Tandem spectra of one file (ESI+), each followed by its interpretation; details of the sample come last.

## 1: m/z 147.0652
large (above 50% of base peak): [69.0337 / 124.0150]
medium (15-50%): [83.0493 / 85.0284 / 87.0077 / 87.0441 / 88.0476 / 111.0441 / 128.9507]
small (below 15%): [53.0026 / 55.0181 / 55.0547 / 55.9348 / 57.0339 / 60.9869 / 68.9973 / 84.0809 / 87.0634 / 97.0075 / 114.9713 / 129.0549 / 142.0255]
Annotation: Composition C6H11O4+; not identified further. Possibly formed in the source. RT 90 s.
Peak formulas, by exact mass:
- 55.0547 C4H7+
- 57.0339 C3H5O+
- 69.0337 C4H5O+
- 83.0493 C5H7O+
- 85.0284 C4H5O2+
- 87.0077 C3H3O3+
- 87.0441 C4H7O2+
- 111.0441 C6H7O2+

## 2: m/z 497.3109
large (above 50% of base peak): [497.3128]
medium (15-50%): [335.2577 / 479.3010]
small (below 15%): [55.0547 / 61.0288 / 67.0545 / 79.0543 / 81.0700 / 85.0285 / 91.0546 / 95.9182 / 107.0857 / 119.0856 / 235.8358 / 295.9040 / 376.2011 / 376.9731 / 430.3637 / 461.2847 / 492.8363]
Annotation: Ion formula probably C27H45O8+. RT 1043 s.
Peak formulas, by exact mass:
- 55.0547 C4H7+
- 61.0288 C2H5O2+
- 67.0545 C5H7+
- 79.0543 C6H7+
- 81.0700 C6H9+
- 85.0285 C4H5O2+
- 91.0546 C7H7+
- 107.0857 C8H11+
- 119.0856 C9H11+
- 335.2577 C21H35O3+
- 479.3010 C27H43O7+
- 497.3128 C27H45O8+ (precursor)

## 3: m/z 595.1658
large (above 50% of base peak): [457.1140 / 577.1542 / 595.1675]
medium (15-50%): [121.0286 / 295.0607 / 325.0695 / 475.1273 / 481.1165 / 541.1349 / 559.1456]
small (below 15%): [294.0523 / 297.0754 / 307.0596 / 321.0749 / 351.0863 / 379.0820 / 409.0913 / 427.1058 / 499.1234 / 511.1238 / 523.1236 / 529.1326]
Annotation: Composition C27H31O15+; not identified further. RT 458 s.
Peak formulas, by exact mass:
- 121.0286 C7H5O2+
- 295.0607 C17H11O5+
- 297.0754 C17H13O5+
- 307.0596 C18H11O5+
- 351.0863 C20H15O6+
- 457.1140 C23H21O10+
- 499.1234 C25H23O11+
- 511.1238 C26H23O11+
- 523.1236 C27H23O11+
- 541.1349 C27H25O12+
- 559.1456 C27H27O13+
- 595.1675 C27H31O15+ (precursor)

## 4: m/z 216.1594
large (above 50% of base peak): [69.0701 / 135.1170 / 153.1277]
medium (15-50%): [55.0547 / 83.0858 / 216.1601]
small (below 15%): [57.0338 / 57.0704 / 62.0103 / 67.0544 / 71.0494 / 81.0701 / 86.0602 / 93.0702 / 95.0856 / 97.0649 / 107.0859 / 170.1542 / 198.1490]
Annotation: Ion C11H22NO3+, likely [M+NH4]+ of C11H18O3; structure open. RT 1177 s.
Peak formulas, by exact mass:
- 55.0547 C4H7+
- 57.0338 C3H5O+
- 57.0704 C4H9+
- 67.0544 C5H7+
- 69.0701 C5H9+
- 71.0494 C4H7O+
- 81.0701 C6H9+
- 83.0858 C6H11+
- 93.0702 C7H9+
- 95.0856 C7H11+
- 97.0649 C6H9O+
- 107.0859 C8H11+
- 135.1170 C10H15+
- 153.1277 C10H17O+
- 170.1542 C10H20NO+
- 198.1490 C11H20NO2+
- 216.1601 C11H22NO3+ (precursor)

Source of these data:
Instrument: Thermo Q-Exactive Focus
Preparation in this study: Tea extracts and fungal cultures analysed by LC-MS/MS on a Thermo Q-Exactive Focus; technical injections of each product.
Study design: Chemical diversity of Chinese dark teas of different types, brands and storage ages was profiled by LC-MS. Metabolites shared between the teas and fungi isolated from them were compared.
Run details: run type: pooled QC
Project: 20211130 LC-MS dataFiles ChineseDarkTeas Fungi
